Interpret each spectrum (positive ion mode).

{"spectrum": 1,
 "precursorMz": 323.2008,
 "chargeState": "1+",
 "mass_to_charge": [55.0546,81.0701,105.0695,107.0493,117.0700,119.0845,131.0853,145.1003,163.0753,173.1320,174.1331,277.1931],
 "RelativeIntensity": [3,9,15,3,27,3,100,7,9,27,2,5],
 "ann": ["","C6H9+","C8H9+","","C9H9+","","C10H11+","C11H13+","C10H11O2+","C13H17+","",""]}
-> Ion formula C22H27O2+; adduct and structure open.

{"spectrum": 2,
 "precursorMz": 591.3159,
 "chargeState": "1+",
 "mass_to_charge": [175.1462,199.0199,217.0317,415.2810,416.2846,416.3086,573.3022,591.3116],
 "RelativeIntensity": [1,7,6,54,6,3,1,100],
 "ann": ["","C6H8NaO6+","C6H10NaO7+","C24H40NaO4+","","","","precursor"]}
-> C30H48O10, [M+Na]+: CC(CCC(=O)O)C1CCC2C3CCC4CC(OC5OC(C(=O)O)C(O)C(O)C5O)CCC4(C)C3CC(O)C12C or an isomer (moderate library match). Compound class: Lipids and lipid-like molecules / Steroids and steroid derivatives.

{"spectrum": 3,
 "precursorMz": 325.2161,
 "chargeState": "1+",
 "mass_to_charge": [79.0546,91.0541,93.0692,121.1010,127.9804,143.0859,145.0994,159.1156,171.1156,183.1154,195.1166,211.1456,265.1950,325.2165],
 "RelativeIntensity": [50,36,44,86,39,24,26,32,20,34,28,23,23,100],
 "ann": ["C6H7+","C7H7+","C7H9+","C9H13+","","C11H11+","","C12H15+","C13H15+","","C15H15+","","C20H25+ (loss of C2H4O2)","precursor"]}
-> Ion formula C22H29O2+; adduct and structure open.

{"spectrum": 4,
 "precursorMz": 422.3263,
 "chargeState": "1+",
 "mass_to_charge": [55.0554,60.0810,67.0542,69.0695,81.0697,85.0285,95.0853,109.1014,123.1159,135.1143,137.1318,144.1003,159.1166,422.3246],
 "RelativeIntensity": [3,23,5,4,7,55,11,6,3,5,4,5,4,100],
 "ann": ["","C3H10N+","C5H7+","C5H9+","C6H9+","C4H5O2+","C7H11+","C8H13+","C9H15+","","C10H17+","","C12H15+","precursor"]}
-> Ion formula C25H44NO4+; adduct and structure open. Class: Fatty Acyls.

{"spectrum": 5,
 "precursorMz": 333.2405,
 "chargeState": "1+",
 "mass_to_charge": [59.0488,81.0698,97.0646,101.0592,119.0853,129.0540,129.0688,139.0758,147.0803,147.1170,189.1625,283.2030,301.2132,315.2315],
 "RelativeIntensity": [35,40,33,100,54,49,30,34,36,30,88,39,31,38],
 "ann": ["C3H7O+","C6H9+","C6H9O+","C5H9O2+","C9H11+","C6H9O3+","C10H9+","C8H11O2+","C10H11O+","C11H15+","C14H21+","","","C21H31O2+ (loss of H2O)"]}
-> Ion formula C21H33O3+; adduct and structure open.

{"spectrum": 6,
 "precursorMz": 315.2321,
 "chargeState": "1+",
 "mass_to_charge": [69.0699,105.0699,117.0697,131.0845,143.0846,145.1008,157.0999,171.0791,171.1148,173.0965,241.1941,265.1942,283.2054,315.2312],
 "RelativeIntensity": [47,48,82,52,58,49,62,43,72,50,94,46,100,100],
 "ann": ["C5H9+","C8H9+","C9H9+","C10H11+","C11H11+","C11H13+","C12H13+","C12H11O+","","C12H13O+","C18H25+ (loss of C3H6O2)","C20H25+ (loss of CH6O2)","C20H27O+ (loss of CH4O)","precursor"]}
-> Ion formula C21H31O2+; adduct and structure open.

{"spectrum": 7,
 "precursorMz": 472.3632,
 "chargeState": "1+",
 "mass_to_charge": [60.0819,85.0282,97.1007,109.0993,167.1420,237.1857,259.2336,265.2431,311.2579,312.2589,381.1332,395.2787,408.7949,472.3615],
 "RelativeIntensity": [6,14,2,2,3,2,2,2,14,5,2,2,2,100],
 "ann": ["","C4H5O2+","C7H13+","","C11H19O+","","","","C19H35O3+","","","C23H39O5+ (loss of C3H11NO)","","precursor"]}
-> CAR 19:1;O2, C26H49NO6, [M+H]+; acylcarnitine by its class-specific fragments.

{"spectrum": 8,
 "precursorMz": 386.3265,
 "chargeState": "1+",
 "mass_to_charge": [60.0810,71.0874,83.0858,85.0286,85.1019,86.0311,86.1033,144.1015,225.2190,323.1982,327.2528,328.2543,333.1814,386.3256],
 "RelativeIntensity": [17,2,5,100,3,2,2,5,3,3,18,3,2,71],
 "ann": ["C3H10N+","","C6H11+","C4H5O2+","","","","C7H14NO2+","","","C19H35O4+ (loss of C3H9N)","","","precursor"]}
-> Fragments are those of a acylcarnitine. Mass fits CAR 15:0, C22H43NO4, as [M+H]+. The spectrum gives chain length, not branching or attachment site.

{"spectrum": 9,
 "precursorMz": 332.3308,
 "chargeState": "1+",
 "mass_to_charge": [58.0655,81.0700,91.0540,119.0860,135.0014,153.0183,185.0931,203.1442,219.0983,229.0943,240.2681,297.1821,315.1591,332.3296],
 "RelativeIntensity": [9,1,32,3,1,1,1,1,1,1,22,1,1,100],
 "ann": ["C3H8N+","","C7H7+","C9H11+","","","","","","","C16H34N+ (loss of C7H8)","","","precursor"]}
-> [M]+ of C23H42N: Benzyl-dimethyl-tetradecylammonium, CCCCCCCCCCCCCC[N+](C)(C)Cc1ccccc1, or an isomer much like it. Class: Benzene and substituted derivatives.
Chance of each structure for C23H42N [M]+: Benzyl-dimethyl-tetradecylammonium, CCCCCCCCCCCCCC[N+](C)(C)Cc1ccccc1 (93%) | other (7%)

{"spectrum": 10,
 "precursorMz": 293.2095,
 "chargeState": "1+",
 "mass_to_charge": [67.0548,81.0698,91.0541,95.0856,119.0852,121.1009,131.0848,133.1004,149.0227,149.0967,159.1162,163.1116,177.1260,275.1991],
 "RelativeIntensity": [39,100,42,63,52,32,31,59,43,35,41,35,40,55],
 "ann": ["C5H7+","C6H9+","C7H7+","C7H11+","C9H11+","C9H13+","C10H11+","C10H13+","","C10H13O+","C12H15+","C11H15O+","C12H17O+","C18H27O2+ (loss of H2O)"]}
-> Ion formula C18H29O3+; adduct and structure open. Class: Fatty Acyls.

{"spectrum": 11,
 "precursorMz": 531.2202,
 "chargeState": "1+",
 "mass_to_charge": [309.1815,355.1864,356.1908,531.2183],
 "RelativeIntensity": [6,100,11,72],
 "ann": ["C19H26NaO2+","C20H28NaO4+","","precursor"]}
-> C26H36NaO10+; most likely C26H36O10 as [M+Na]+. No structure assigned.

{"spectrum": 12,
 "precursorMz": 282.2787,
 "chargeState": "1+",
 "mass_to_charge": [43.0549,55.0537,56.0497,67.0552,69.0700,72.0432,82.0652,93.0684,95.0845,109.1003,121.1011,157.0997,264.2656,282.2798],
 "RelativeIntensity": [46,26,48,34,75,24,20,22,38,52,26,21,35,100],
 "ann": ["C3H7+","C4H7+","C3H6N+","","C5H9+","","C5H8N+","","C7H11+","C8H13+","C9H13+","","","precursor"]}
-> Ion formula C18H36NO+; adduct and structure open.

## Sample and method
Species: Homo sapiens
MS platform: 6545 Q-TOF LC/MS
Study: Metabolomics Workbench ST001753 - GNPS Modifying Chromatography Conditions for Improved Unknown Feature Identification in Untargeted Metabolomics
Tags: GNPS
